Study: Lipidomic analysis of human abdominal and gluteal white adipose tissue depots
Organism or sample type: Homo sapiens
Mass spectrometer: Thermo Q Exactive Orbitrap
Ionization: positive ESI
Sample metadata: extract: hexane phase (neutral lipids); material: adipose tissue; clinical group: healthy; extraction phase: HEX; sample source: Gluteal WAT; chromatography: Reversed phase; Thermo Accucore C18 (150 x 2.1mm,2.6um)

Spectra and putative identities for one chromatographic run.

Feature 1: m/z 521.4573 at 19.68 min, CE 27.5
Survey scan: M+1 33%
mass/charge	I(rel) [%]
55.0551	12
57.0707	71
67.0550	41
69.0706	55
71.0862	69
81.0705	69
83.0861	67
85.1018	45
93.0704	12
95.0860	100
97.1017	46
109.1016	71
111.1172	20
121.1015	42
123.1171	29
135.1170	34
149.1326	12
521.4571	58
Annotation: The ion is C33H61O4+. Likely class: Glycerolipids.
Assigned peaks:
- 55.0551 = C4H7+
- 57.0707 = C4H9+
- 67.0550 = C5H7+
- 69.0706 = C5H9+
- 71.0862 = C5H11+
- 81.0705 = C6H9+
- 83.0861 = C6H11+
- 85.1018 = C6H13+
- 93.0704 = C7H9+
- 95.0860 = C7H11+
- 97.1017 = C7H13+
- 109.1016 = C8H13+
- 111.1172 = C8H15+
- 149.1326 = C11H17+
- 521.4571 = precursor

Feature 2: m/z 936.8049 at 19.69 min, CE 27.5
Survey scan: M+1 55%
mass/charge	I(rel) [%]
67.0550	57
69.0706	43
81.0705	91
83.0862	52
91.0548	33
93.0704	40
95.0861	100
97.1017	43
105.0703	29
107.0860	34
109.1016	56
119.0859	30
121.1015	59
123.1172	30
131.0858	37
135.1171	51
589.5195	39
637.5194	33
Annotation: Level 3: TG 57:7 | C60H102O6 | [M+NH4]+.
Assigned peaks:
- 67.0550 = C5H7+
- 69.0706 = C5H9+
- 81.0705 = C6H9+
- 83.0862 = C6H11+
- 91.0548 = C7H7+
- 93.0704 = C7H9+
- 95.0861 = C7H11+
- 97.1017 = C7H13+
- 105.0703 = C8H9+
- 107.0860 = C8H11+
- 109.1016 = C8H13+
- 119.0859 = C9H11+
- 131.0858 = C10H11+
- 589.5195 = C38H69O4+

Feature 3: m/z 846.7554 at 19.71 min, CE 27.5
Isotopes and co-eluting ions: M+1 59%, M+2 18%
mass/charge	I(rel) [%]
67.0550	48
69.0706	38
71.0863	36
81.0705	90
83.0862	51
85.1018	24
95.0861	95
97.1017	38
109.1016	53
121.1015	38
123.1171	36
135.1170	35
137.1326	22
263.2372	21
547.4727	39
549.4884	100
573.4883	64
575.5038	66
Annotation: Lipid: TG 50:3 (C53H96O6, [M+NH4]+).
Assigned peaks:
- 67.0550 = C5H7+
- 69.0706 = C5H9+
- 71.0863 = C5H11+
- 81.0705 = C6H9+
- 83.0862 = C6H11+
- 85.1018 = C6H13+
- 95.0861 = C7H11+
- 97.1017 = C7H13+
- 109.1016 = C8H13+
- 137.1326 = C10H17+
- 263.2372 = C18H31O+
- 547.4727 = C35H63O4+
- 549.4884 = C35H65O4+
- 573.4883 = C37H65O4+
- 575.5038 = C37H67O4+

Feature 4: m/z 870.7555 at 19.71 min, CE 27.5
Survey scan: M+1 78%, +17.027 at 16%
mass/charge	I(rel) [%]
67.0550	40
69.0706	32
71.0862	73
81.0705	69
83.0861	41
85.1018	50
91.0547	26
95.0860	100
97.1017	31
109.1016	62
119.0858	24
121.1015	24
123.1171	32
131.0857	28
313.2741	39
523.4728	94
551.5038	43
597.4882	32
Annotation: [M+NH4]+ of TG 52:5, C55H96O6 (rule-based lipid annotation).
Assigned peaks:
- 67.0550 = C5H7+
- 69.0706 = C5H9+
- 71.0862 = C5H11+
- 81.0705 = C6H9+
- 83.0861 = C6H11+
- 85.1018 = C6H13+
- 91.0547 = C7H7+
- 95.0860 = C7H11+
- 97.1017 = C7H13+
- 109.1016 = C8H13+
- 119.0858 = C9H11+
- 131.0857 = C10H11+
- 313.2741 = C19H37O3+
- 523.4728 = C33H63O4+
- 551.5038 = C35H67O4+
- 597.4882 = C39H65O4+

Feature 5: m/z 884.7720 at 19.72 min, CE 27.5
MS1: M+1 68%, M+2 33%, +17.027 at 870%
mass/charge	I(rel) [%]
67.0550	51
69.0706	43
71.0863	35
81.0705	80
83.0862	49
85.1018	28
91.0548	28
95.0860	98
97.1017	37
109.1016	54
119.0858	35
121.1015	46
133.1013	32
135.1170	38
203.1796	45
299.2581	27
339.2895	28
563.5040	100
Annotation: Level 3: TG 53:5 | C56H98O6 | [M+NH4]+. Sum composition; the individual chains are not resolved.
Assigned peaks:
- 67.0550 = C5H7+
- 69.0706 = C5H9+
- 71.0863 = C5H11+
- 81.0705 = C6H9+
- 83.0862 = C6H11+
- 85.1018 = C6H13+
- 91.0548 = C7H7+
- 95.0860 = C7H11+
- 97.1017 = C7H13+
- 109.1016 = C8H13+
- 119.0858 = C9H11+
- 133.1013 = C10H13+
- 203.1796 = C15H23+
- 563.5040 = C36H67O4+

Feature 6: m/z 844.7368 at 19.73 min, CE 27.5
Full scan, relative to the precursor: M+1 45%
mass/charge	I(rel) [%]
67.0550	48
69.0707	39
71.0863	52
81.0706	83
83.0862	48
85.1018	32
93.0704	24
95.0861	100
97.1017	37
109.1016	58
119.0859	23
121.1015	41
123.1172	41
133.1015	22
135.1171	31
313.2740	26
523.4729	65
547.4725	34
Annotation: triacylglycerol; TG 50:4; C53H94O6; [M+NH4]+.
Assigned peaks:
- 67.0550 = C5H7+
- 69.0707 = C5H9+
- 71.0863 = C5H11+
- 81.0706 = C6H9+
- 83.0862 = C6H11+
- 85.1018 = C6H13+
- 93.0704 = C7H9+
- 95.0861 = C7H11+
- 97.1017 = C7H13+
- 109.1016 = C8H13+
- 119.0859 = C9H11+
- 133.1015 = C10H13+
- 313.2740 = C19H37O3+
- 523.4729 = C33H63O4+
- 547.4725 = C35H63O4+

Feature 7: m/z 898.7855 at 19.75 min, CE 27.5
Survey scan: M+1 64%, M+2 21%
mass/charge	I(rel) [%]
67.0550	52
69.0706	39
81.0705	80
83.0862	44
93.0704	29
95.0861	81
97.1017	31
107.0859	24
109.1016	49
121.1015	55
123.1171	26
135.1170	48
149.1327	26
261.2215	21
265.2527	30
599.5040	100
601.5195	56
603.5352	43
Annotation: [M+NH4]+ of TG 54:5, C57H100O6 (rule-based lipid annotation).
Assigned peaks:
- 67.0550 = C5H7+
- 69.0706 = C5H9+
- 81.0705 = C6H9+
- 83.0862 = C6H11+
- 93.0704 = C7H9+
- 95.0861 = C7H11+
- 97.1017 = C7H13+
- 107.0859 = C8H11+
- 109.1016 = C8H13+
- 149.1327 = C11H17+
- 261.2215 = C18H29O+
- 599.5040 = C39H67O4+
- 601.5195 = C39H69O4+
- 603.5352 = C39H71O4+

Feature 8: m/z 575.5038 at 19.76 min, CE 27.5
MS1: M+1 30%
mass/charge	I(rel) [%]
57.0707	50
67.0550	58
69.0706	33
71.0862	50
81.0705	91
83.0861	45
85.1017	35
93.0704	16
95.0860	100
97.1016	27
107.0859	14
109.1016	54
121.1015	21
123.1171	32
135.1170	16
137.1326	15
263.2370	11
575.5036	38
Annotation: The ion is C37H67O4+. Likely class: Glycerolipids.
Assigned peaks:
- 57.0707 = C4H9+
- 67.0550 = C5H7+
- 69.0706 = C5H9+
- 71.0862 = C5H11+
- 81.0705 = C6H9+
- 83.0861 = C6H11+
- 85.1017 = C6H13+
- 93.0704 = C7H9+
- 95.0860 = C7H11+
- 97.1016 = C7H13+
- 107.0859 = C8H11+
- 109.1016 = C8H13+
- 137.1326 = C10H17+
- 575.5036 = precursor

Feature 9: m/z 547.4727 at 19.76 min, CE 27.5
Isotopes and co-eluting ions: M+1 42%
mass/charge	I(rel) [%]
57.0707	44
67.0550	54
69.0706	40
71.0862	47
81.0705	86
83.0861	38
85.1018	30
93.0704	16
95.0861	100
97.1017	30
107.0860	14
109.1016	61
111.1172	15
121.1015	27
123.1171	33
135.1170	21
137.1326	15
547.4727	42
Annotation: The ion is C35H63O4+. Likely class: Glycerolipids.
Assigned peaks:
- 57.0707 = C4H9+
- 67.0550 = C5H7+
- 69.0706 = C5H9+
- 71.0862 = C5H11+
- 81.0705 = C6H9+
- 83.0861 = C6H11+
- 85.1018 = C6H13+
- 93.0704 = C7H9+
- 95.0861 = C7H11+
- 97.1017 = C7H13+
- 107.0860 = C8H11+
- 109.1016 = C8H13+
- 111.1172 = C8H15+
- 137.1326 = C10H17+
- 547.4727 = precursor

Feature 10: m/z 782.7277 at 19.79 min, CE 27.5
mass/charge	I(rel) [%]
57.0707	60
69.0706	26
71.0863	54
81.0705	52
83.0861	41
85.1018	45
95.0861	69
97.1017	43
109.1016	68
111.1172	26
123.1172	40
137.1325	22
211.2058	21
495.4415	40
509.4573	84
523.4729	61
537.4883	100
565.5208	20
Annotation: triacylglycerol; TG 45:0; C48H92O6; [M+NH4]+.
Assigned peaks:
- 57.0707 = C4H9+
- 69.0706 = C5H9+
- 71.0863 = C5H11+
- 81.0705 = C6H9+
- 83.0861 = C6H11+
- 85.1018 = C6H13+
- 95.0861 = C7H11+
- 97.1017 = C7H13+
- 109.1016 = C8H13+
- 111.1172 = C8H15+
- 137.1325 = C10H17+
- 211.2058 = C14H27O+
- 495.4415 = C31H59O4+
- 509.4573 = C32H61O4+
- 523.4729 = C33H63O4+
- 537.4883 = C34H65O4+
- 565.5208 = C36H69O4+

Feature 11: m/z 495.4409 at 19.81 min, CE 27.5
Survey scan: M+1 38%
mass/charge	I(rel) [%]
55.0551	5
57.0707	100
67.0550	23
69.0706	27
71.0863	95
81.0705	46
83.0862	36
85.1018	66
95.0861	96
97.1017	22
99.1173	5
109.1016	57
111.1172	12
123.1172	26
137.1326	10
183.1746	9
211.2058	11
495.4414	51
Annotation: Likely formula C31H60O5 ([M+H-H2O]+, ion C31H59O4+). Likely class: Glycerolipids.
Assigned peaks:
- 55.0551 = C4H7+
- 57.0707 = C4H9+
- 67.0550 = C5H7+
- 69.0706 = C5H9+
- 71.0863 = C5H11+
- 81.0705 = C6H9+
- 83.0862 = C6H11+
- 85.1018 = C6H13+
- 95.0861 = C7H11+
- 97.1017 = C7H13+
- 99.1173 = C7H15+
- 109.1016 = C8H13+
- 111.1172 = C8H15+
- 137.1326 = C10H17+
- 183.1746 = C12H23O+
- 211.2058 = C14H27O+
- 495.4414 = precursor

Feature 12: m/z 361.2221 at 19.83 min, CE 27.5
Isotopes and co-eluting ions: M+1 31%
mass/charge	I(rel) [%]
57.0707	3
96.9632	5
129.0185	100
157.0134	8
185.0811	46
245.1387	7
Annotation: [M+H]+, C18H32O7, CCCCOC(=O)CC(O)(CC(=O)OCCCC)C(=O)OCCCC, Tributyl citrate [level 2] Stereochemistry is not determined. Belongs to Organic acids and derivatives > Carboxylic acids and derivatives.
Assigned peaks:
- 57.0707 = C4H9+
- 129.0185 = C5H5O4+
- 157.0134 = C6H5O5+
- 185.0811 = C9H13O4+

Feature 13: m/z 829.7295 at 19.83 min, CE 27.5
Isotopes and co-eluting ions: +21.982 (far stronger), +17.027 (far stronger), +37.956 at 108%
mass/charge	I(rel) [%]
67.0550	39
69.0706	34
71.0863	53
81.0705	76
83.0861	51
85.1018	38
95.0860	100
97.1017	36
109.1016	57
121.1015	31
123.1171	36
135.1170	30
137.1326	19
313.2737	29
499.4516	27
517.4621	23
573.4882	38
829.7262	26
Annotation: Tentative composition C53H97O6+.
Assigned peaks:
- 67.0550 = C5H7+
- 69.0706 = C5H9+
- 71.0863 = C5H11+
- 81.0705 = C6H9+
- 83.0861 = C6H11+
- 85.1018 = C6H13+
- 95.0860 = C7H11+
- 97.1017 = C7H13+
- 109.1016 = C8H13+
- 137.1326 = C10H17+
- 499.4516 = C34H59O2+
- 517.4621 = C34H61O3+
- 573.4882 = C37H65O4+
- 829.7262 = precursor

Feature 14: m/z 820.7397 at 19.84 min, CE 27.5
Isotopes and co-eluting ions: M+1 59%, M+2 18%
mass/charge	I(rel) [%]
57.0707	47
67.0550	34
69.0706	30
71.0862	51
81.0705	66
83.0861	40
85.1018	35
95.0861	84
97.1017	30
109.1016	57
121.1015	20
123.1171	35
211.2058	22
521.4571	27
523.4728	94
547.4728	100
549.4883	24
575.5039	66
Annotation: triacylglycerol; TG 48:2; C51H94O6; [M+NH4]+.
Assigned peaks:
- 57.0707 = C4H9+
- 67.0550 = C5H7+
- 69.0706 = C5H9+
- 71.0862 = C5H11+
- 81.0705 = C6H9+
- 83.0861 = C6H11+
- 85.1018 = C6H13+
- 95.0861 = C7H11+
- 97.1017 = C7H13+
- 109.1016 = C8H13+
- 211.2058 = C14H27O+
- 521.4571 = C33H61O4+
- 523.4728 = C33H63O4+
- 547.4728 = C35H63O4+
- 549.4883 = C35H65O4+
- 575.5039 = C37H67O4+

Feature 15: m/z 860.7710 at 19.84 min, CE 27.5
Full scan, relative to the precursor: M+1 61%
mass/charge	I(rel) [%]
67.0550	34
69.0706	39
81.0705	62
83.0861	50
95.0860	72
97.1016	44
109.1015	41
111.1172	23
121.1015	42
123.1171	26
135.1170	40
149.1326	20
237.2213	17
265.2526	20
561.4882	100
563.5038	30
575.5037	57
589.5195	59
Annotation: triacylglycerol; TG 51:3; C54H98O6; [M+NH4]+.
Assigned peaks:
- 67.0550 = C5H7+
- 69.0706 = C5H9+
- 81.0705 = C6H9+
- 83.0861 = C6H11+
- 95.0860 = C7H11+
- 97.1016 = C7H13+
- 109.1015 = C8H13+
- 111.1172 = C8H15+
- 149.1326 = C11H17+
- 237.2213 = C16H29O+
- 561.4882 = C36H65O4+
- 563.5038 = C36H67O4+
- 589.5195 = C38H69O4+

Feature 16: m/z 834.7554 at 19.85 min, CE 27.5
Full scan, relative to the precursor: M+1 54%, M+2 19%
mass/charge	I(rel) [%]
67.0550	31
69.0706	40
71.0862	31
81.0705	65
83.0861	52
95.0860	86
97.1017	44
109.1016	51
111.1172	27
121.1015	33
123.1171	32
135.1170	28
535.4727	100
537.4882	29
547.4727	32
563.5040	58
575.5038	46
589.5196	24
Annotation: [M+NH4]+ of TG 49:2, C52H96O6 (rule-based lipid annotation).
Assigned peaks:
- 67.0550 = C5H7+
- 69.0706 = C5H9+
- 71.0862 = C5H11+
- 81.0705 = C6H9+
- 83.0861 = C6H11+
- 95.0860 = C7H11+
- 97.1017 = C7H13+
- 109.1016 = C8H13+
- 111.1172 = C8H15+
- 535.4727 = C34H63O4+
- 537.4882 = C34H65O4+
- 547.4727 = C35H63O4+
- 563.5040 = C36H67O4+
- 575.5038 = C37H67O4+
- 589.5196 = C38H69O4+

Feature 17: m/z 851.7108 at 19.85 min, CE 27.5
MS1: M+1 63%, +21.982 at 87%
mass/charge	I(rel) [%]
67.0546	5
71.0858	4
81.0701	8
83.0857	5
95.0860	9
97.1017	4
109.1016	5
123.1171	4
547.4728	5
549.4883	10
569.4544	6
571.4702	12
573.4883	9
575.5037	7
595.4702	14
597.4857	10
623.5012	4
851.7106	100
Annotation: Likely formula C53H96O6 ([M+Na]+, ion C53H96NaO6+). Likely class: Glycerolipids.
Assigned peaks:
- 67.0546 = C5H7+
- 71.0858 = C5H11+
- 81.0701 = C6H9+
- 83.0857 = C6H11+
- 95.0860 = C7H11+
- 97.1017 = C7H13+
- 109.1016 = C8H13+
- 569.4544 = C35H62NaO4+
- 571.4702 = C35H64NaO4+
- 575.5037 = C35H68NaO4+
- 595.4702 = C37H64NaO4+
- 851.7106 = precursor

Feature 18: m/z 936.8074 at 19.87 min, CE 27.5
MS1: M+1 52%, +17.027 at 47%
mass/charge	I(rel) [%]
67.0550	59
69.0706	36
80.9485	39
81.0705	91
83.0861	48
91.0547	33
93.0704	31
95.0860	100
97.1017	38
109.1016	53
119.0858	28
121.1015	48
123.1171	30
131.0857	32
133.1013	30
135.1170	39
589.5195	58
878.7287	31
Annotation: The ion is C60H106NO6+. Likely class: Glycerolipids.
Assigned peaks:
- 67.0550 = C5H7+
- 69.0706 = C5H9+
- 81.0705 = C6H9+
- 83.0861 = C6H11+
- 91.0547 = C7H7+
- 93.0704 = C7H9+
- 95.0860 = C7H11+
- 97.1017 = C7H13+
- 109.1016 = C8H13+
- 119.0858 = C9H11+
- 131.0857 = C10H11+
- 133.1013 = C10H13+
- 589.5195 = C38H69O4+
- 878.7287 = C56H96NO6+ (loss of C4H10)

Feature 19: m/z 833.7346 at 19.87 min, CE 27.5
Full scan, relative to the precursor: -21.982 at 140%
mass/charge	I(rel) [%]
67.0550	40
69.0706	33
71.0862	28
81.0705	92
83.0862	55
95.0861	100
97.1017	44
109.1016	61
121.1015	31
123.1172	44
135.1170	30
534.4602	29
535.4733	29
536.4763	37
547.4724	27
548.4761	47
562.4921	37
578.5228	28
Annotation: The ion is C51H97N2O6+. Another ion of the same compound would help confirm this.
Assigned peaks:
- 67.0550 = C5H7+
- 69.0706 = C5H9+
- 71.0862 = C5H11+
- 81.0705 = C6H9+
- 83.0862 = C6H11+
- 95.0861 = C7H11+
- 97.1017 = C7H13+
- 109.1016 = C8H13+
- 535.4733 = C34H63O4+
- 547.4724 = C30H63N2O6+

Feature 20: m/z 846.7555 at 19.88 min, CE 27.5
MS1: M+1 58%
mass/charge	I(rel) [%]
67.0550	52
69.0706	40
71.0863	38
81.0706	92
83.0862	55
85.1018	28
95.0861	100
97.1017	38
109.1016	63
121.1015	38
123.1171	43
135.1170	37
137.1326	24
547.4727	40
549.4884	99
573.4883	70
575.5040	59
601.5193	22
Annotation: [M+NH4]+ of TG 50:3, C53H96O6 (rule-based lipid annotation).
Assigned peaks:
- 67.0550 = C5H7+
- 69.0706 = C5H9+
- 71.0863 = C5H11+
- 81.0706 = C6H9+
- 83.0862 = C6H11+
- 85.1018 = C6H13+
- 95.0861 = C7H11+
- 97.1017 = C7H13+
- 109.1016 = C8H13+
- 137.1326 = C10H17+
- 547.4727 = C35H63O4+
- 549.4884 = C35H65O4+
- 573.4883 = C37H65O4+
- 575.5040 = C37H67O4+

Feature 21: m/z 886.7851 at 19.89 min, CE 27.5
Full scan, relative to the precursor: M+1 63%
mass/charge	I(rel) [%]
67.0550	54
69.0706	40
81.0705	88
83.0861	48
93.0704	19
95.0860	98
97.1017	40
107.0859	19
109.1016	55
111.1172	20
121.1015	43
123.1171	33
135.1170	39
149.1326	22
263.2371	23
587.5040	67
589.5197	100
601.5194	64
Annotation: [M+NH4]+ of TG 53:4, C56H100O6 (rule-based lipid annotation). Sum composition; the individual chains are not resolved.
Assigned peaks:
- 67.0550 = C5H7+
- 69.0706 = C5H9+
- 81.0705 = C6H9+
- 83.0861 = C6H11+
- 93.0704 = C7H9+
- 95.0860 = C7H11+
- 97.1017 = C7H13+
- 107.0859 = C8H11+
- 109.1016 = C8H13+
- 111.1172 = C8H15+
- 149.1326 = C11H17+
- 587.5040 = C38H67O4+
- 589.5197 = C38H69O4+
- 601.5194 = C39H69O4+

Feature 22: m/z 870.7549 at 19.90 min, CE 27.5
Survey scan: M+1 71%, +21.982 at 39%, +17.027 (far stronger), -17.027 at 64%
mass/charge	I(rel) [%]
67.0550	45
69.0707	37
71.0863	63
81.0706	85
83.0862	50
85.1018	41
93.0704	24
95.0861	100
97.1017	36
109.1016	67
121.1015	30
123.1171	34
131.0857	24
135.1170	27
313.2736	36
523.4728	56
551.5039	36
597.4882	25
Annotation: Level 3: TG 52:5 | C55H96O6 | [M+NH4]+. Only the total of carbons and double bonds is known.
Assigned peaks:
- 67.0550 = C5H7+
- 69.0707 = C5H9+
- 71.0863 = C5H11+
- 81.0706 = C6H9+
- 83.0862 = C6H11+
- 85.1018 = C6H13+
- 93.0704 = C7H9+
- 95.0861 = C7H11+
- 97.1017 = C7H13+
- 109.1016 = C8H13+
- 131.0857 = C10H11+
- 523.4728 = C33H63O4+
- 551.5039 = C35H67O4+
- 597.4882 = C39H65O4+

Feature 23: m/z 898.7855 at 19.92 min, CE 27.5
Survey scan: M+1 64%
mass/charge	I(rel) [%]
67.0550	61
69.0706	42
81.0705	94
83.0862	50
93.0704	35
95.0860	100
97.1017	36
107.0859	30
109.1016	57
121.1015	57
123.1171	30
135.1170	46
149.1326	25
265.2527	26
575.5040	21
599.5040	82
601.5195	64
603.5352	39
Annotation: triacylglycerol; TG 54:5; C57H100O6; [M+NH4]+. Only the total of carbons and double bonds is known.
Assigned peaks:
- 67.0550 = C5H7+
- 69.0706 = C5H9+
- 81.0705 = C6H9+
- 83.0862 = C6H11+
- 93.0704 = C7H9+
- 95.0860 = C7H11+
- 97.1017 = C7H13+
- 107.0859 = C8H11+
- 109.1016 = C8H13+
- 149.1326 = C11H17+
- 575.5040 = C37H67O4+
- 599.5040 = C39H67O4+
- 601.5195 = C39H69O4+
- 603.5352 = C39H71O4+

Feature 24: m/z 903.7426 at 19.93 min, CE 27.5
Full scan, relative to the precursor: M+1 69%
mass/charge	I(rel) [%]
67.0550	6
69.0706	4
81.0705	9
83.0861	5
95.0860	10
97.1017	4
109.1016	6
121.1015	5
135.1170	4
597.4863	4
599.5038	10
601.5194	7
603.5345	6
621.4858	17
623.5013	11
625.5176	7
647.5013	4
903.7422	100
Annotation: Likely formula C57H100O6 ([M+Na]+, ion C57H100NaO6+). Likely class: Glycerolipids.
Assigned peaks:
- 67.0550 = C5H7+
- 69.0706 = C5H9+
- 81.0705 = C6H9+
- 83.0861 = C6H11+
- 95.0860 = C7H11+
- 97.1017 = C7H13+
- 109.1016 = C8H13+
- 597.4863 = C37H66NaO4+
- 603.5345 = C37H72NaO4+
- 621.4858 = C39H66NaO4+
- 625.5176 = C39H70NaO4+
- 903.7422 = precursor

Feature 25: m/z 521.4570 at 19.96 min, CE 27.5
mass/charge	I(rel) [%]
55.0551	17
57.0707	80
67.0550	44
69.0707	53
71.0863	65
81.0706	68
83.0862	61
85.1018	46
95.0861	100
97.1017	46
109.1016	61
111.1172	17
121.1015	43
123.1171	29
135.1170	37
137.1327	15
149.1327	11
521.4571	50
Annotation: Likely formula C33H62O5 ([M+H-H2O]+, ion C33H61O4+). Likely class: Glycerolipids.
Assigned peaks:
- 55.0551 = C4H7+
- 57.0707 = C4H9+
- 67.0550 = C5H7+
- 69.0707 = C5H9+
- 71.0863 = C5H11+
- 81.0706 = C6H9+
- 83.0862 = C6H11+
- 85.1018 = C6H13+
- 95.0861 = C7H11+
- 97.1017 = C7H13+
- 109.1016 = C8H13+
- 111.1172 = C8H15+
- 137.1327 = C10H17+
- 149.1327 = C11H17+
- 521.4571 = precursor

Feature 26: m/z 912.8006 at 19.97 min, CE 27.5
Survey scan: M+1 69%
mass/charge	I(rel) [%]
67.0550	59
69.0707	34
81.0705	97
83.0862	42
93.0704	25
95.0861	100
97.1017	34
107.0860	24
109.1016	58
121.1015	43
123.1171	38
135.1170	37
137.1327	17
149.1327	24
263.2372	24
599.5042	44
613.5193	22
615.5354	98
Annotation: Level 3: TG 55:5 | C58H102O6 | [M+NH4]+.
Assigned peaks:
- 67.0550 = C5H7+
- 69.0707 = C5H9+
- 81.0705 = C6H9+
- 83.0862 = C6H11+
- 93.0704 = C7H9+
- 95.0861 = C7H11+
- 97.1017 = C7H13+
- 107.0860 = C8H11+
- 109.1016 = C8H13+
- 137.1327 = C10H17+
- 149.1327 = C11H17+
- 263.2372 = C18H31O+
- 599.5042 = C39H67O4+
- 615.5354 = C40H71O4+

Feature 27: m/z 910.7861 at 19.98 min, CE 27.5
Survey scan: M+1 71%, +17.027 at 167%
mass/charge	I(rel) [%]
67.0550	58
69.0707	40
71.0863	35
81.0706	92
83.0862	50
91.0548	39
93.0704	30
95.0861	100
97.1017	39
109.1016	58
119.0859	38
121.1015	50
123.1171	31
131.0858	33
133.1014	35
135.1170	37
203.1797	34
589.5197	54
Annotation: Tentative composition C58H104NO6+.
Assigned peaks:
- 67.0550 = C5H7+
- 69.0707 = C5H9+
- 71.0863 = C5H11+
- 81.0706 = C6H9+
- 83.0862 = C6H11+
- 91.0548 = C7H7+
- 93.0704 = C7H9+
- 95.0861 = C7H11+
- 97.1017 = C7H13+
- 109.1016 = C8H13+
- 119.0859 = C9H11+
- 131.0858 = C10H11+
- 133.1014 = C10H13+
- 203.1797 = C15H23+
- 589.5197 = C38H69O4+

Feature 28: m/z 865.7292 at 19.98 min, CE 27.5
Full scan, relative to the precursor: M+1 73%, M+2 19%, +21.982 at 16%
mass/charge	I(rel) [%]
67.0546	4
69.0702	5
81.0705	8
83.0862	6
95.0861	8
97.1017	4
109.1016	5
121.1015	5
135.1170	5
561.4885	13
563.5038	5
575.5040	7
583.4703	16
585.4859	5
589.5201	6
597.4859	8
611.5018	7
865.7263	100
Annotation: Likely formula C54H98O6 ([M+Na]+, ion C54H98NaO6+). Likely class: Glycerolipids.
Assigned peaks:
- 67.0546 = C5H7+
- 69.0702 = C5H9+
- 81.0705 = C6H9+
- 83.0862 = C6H11+
- 95.0861 = C7H11+
- 97.1017 = C7H13+
- 109.1016 = C8H13+
- 583.4703 = C36H64NaO4+
- 585.4859 = C36H66NaO4+
- 597.4859 = C37H66NaO4+
- 611.5018 = C38H68NaO4+
- 865.7263 = precursor

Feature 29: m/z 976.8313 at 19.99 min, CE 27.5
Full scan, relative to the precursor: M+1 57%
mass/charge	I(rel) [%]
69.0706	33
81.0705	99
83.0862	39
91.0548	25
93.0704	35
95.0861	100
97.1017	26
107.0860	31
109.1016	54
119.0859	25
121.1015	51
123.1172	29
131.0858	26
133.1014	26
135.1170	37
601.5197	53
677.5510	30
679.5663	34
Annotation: triacylglycerol; TG 60:8; C63H106O6; [M+NH4]+. Sum composition; the individual chains are not resolved.
Assigned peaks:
- 69.0706 = C5H9+
- 81.0705 = C6H9+
- 83.0862 = C6H11+
- 91.0548 = C7H7+
- 93.0704 = C7H9+
- 95.0861 = C7H11+
- 97.1017 = C7H13+
- 107.0860 = C8H11+
- 109.1016 = C8H13+
- 119.0859 = C9H11+
- 131.0858 = C10H11+
- 133.1014 = C10H13+
- 601.5197 = C39H69O4+
- 677.5510 = C45H73O4+
